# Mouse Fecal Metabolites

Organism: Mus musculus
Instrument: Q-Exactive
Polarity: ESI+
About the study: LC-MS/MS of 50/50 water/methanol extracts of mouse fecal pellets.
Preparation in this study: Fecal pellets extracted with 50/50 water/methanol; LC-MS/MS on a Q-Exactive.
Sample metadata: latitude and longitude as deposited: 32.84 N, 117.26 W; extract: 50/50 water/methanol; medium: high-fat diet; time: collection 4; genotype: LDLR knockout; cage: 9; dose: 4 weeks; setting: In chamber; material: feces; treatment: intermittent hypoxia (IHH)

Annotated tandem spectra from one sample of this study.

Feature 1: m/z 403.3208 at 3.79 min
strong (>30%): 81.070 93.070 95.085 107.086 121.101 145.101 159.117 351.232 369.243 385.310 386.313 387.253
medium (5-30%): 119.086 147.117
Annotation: Composition C26H43O3+; not identified further. Class: Steroids and steroid derivatives. Confidence 0.95.
Fragment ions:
- 385.310 = C26H41O2+ (loss of H2O)
- 159.117 = C12H15+
- 147.117 = C11H15+
- 145.101 = C11H13+
- 121.101 = C9H13+
- 119.086 = C9H11+
- 107.086 = C8H11+
- 95.085 = C7H11+
- 93.070 = C7H9+
- 81.070 = C6H9+

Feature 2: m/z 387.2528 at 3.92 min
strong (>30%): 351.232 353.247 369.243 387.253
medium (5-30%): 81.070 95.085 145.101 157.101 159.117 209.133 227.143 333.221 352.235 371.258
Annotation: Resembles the [M+H-H2O]+ spectrum of Gitoxigenin (CC12CCC(O)CC1CCC1C2CCC2(C)C(C3=CC(=O)OC3)C(O)CC12O, m/z 373.2373); the precursor differs by +CH2. That gives C24H35O4+. The link is tentative.
Fragment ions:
- 387.253 = C24H35O4+ precursor
- 369.243 = C24H33O3+ (loss of H2O)
- 351.232 = C24H31O2+ (loss of 2 H2O)
- 333.221 = C24H29O+ (loss of 3 H2O)
- 209.133 = C16H17+ (loss of C8H18O4)
- 159.117 = C12H15+
- 157.101 = C12H13+
- 145.101 = C11H13+
- 95.085 = C7H11+
- 81.070 = C6H9+

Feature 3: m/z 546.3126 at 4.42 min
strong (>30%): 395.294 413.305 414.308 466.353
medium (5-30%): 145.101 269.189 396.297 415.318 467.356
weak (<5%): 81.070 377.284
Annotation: Unassigned.

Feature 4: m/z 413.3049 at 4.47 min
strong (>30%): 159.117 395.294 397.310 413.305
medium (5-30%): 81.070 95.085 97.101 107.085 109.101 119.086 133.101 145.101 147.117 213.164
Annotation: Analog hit: trihydroxycholestanoic acid | CC(CCCC(C)C1CCC2C3C(O)CC4CC(O)CCC4(C)C3CC(O)C12C)C(=O)O | [M+H-2H2O]+ | delta -2.0157 | -H2. Ion formula C27H41O3+. The formula is firmer than the structure. Possibly an in-source product of 3.
Fragment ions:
- 413.305 = C27H41O3+ precursor
- 395.294 = C27H39O2+ (loss of H2O)
- 213.164 = C16H21+
- 159.117 = C12H15+
- 147.117 = C11H15+
- 145.101 = C11H13+
- 133.101 = C10H13+
- 119.086 = C9H11+
- 109.101 = C8H13+
- 107.085 = C8H11+
- 95.085 = C7H11+

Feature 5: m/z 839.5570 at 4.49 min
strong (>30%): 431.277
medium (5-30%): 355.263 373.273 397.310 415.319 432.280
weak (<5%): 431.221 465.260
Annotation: Composition C48H80NaO10+; not identified further. Class: Steroids and steroid derivatives. Confidence 1.00.
Fragment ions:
- 465.260 = C27H38NaO5+

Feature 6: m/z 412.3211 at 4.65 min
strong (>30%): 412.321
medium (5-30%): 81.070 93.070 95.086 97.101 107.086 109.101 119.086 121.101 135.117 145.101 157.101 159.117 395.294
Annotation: Ion formula probably C27H42NO2+. Confidence 0.87.
Fragment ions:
- 412.321 = C27H42NO2+ precursor
- 395.294 = C27H39O2+ (loss of NH3)
- 159.117 = C12H15+
- 157.101 = C12H13+
- 145.101 = C11H13+
- 135.117 = C10H15+
- 121.101 = C9H13+
- 119.086 = C9H11+
- 109.101 = C8H13+
- 107.086 = C8H11+
- 97.101 = C7H13+
- 95.086 = C7H11+
- 93.070 = C7H9+
- 81.070 = C6H9+

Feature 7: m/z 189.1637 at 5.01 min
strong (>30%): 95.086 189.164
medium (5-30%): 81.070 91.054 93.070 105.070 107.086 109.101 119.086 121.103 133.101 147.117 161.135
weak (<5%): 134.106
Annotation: Composition C14H21+; not identified further. Confidence 1.00.
Fragment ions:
- 189.164 = C14H21+ precursor
- 147.117 = C11H15+ (loss of C3H6)
- 133.101 = C10H13+ (loss of C4H8)
- 119.086 = C9H11+ (loss of C5H10)
- 109.101 = C8H13+ (loss of C6H8)
- 107.086 = C8H11+ (loss of C6H10)
- 105.070 = C8H9+ (loss of C6H12)
- 95.086 = C7H11+ (loss of C7H10)
- 93.070 = C7H9+ (loss of C7H12)
- 91.054 = C7H7+ (loss of C7H14)
- 81.070 = C6H9+ (loss of C8H12)

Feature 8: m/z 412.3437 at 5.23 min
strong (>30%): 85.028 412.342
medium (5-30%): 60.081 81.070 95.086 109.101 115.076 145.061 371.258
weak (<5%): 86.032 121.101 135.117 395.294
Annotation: [M+H]+ of CAR 17:1, C24H45NO4 (rule-based lipid annotation).
Fragment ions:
- 412.342 = C24H46NO4+ precursor
- 135.117 = C10H15+
- 121.101 = C9H13+
- 115.076 = C6H11O2+
- 109.101 = C8H13+
- 95.086 = C7H11+
- 85.028 = C4H5O2+
- 81.070 = C6H9+
- 60.081 = C3H10N+

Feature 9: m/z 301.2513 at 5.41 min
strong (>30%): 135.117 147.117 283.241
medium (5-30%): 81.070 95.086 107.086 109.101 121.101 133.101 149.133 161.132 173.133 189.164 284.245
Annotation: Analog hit: FA 20:3 | [M+H-H2O]+ | delta +12.0000 | +C. Ion formula C21H33O+. The link is tentative.
Fragment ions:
- 283.241 = C21H31+ (loss of H2O)
- 189.164 = C14H21+ (loss of C7H12O)
- 173.133 = C13H17+ (loss of C8H16O)
- 161.132 = C12H17+ (loss of C9H16O)
- 149.133 = C11H17+ (loss of C10H16O)
- 147.117 = C11H15+ (loss of C10H18O)
- 135.117 = C10H15+ (loss of C11H18O)
- 133.101 = C10H13+ (loss of C11H20O)
- 121.101 = C9H13+ (loss of C12H20O)
- 109.101 = C8H13+ (loss of C13H20O)
- 107.086 = C8H11+ (loss of C13H22O)
- 95.086 = C7H11+
- 81.070 = C6H9+

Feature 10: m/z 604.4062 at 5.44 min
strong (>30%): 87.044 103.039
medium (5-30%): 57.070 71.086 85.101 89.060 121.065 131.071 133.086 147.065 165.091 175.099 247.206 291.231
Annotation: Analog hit: Nonoxynol-9 | CCCCCCCCCc1ccc(OCCOCCOCCOCCOCCOCCOCCOCCOCCO)cc1 | [M+NH4]+ | delta -30.0470 | -C2H6. Formula C31H54O10, [M+NH4]+. The link is tentative.
Fragment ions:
- 291.231 = C19H31O2+
- 247.206 = C17H27O+
- 175.099 = C11H13NO+•
- 165.091 = C10H13O2+
- 147.065 = C6H11O4+
- 133.086 = C6H13O3+
- 131.071 = C6H11O3+
- 121.065 = C8H9O+
- 103.039 = C4H7O3+
- 89.060 = C4H9O2+
- 87.044 = C4H7O2+
- 85.101 = C6H13+
- 71.086 = C5H11+
- 57.070 = C4H9+

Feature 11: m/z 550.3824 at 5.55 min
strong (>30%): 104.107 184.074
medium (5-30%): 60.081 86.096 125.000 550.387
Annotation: Composition C28H57NO7P+; not identified further. Class: Glycerophospholipids. Confidence 1.00.
Fragment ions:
- 550.387 = C28H57NO7P+ precursor
- 184.074 = C5H15NO4P+
- 125.000 = C2H6O4P+
- 104.107 = C5H14NO+
- 86.096 = C5H12N+
- 60.081 = C3H10N+

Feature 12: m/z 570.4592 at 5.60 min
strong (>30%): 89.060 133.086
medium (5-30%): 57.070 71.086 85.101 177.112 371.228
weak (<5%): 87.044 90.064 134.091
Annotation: Ion C29H64NO9+, likely [M+NH4]+ of C29H60O9; structure open. Class: Organooxygen compounds. Confidence 0.95.
Possible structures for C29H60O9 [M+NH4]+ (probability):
- CCCCCCCCCCCC(C)OCCOCCOCCOCCOCCOCCOCCOCCO 26%
- CCCCCCCCCCCCCOCCOCCOCCOCCOCCOCCOCCOCCO 14%
- CCCCCCCCCCC(CC)OCCOCCOCCOCCOCCOCCOCCOCCO (in silico) 4%
- CCCCCCC(CCCCCC)OCCOCCOCCOCCOCCOCCOCCOCCO (in silico) 3%
- none of these 53%
Fragment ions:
- 371.228 = C16H35O9+ (loss of C13H29N)
- 177.112 = C8H17O4+
- 133.086 = C6H13O3+
- 89.060 = C4H9O2+
- 87.044 = C4H7O2+
- 85.101 = C6H13+
- 71.086 = C5H11+
- 57.070 = C4H9+

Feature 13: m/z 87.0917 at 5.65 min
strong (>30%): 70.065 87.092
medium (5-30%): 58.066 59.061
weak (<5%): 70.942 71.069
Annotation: Composition C4H11N2+; not identified further. Confidence 1.00.
Fragment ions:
- 87.092 = C4H11N2+ precursor
- 70.065 = C4H8N+ (loss of NH3)
- 59.061 = C2H7N2+ (loss of C2H4)
- 58.066 = C3H8N+ (loss of CH3N)

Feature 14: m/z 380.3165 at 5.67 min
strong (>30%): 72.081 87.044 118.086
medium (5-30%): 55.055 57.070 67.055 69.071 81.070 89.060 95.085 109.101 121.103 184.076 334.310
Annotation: C23H41NO3, seen as [M+H]+: FA 18:2 amide of norvaline. Belongs to N-acyl amide.
Fragment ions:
- 334.310 = C22H40NO+ (loss of CH2O2)
- 118.086 = C5H12NO2+
- 109.101 = C8H13+
- 95.085 = C7H11+
- 87.044 = C4H7O2+
- 81.070 = C6H9+
- 72.081 = C4H10N+
- 69.071 = C5H9+
- 67.055 = C5H7+
- 57.070 = C4H9+
- 55.055 = C4H7+
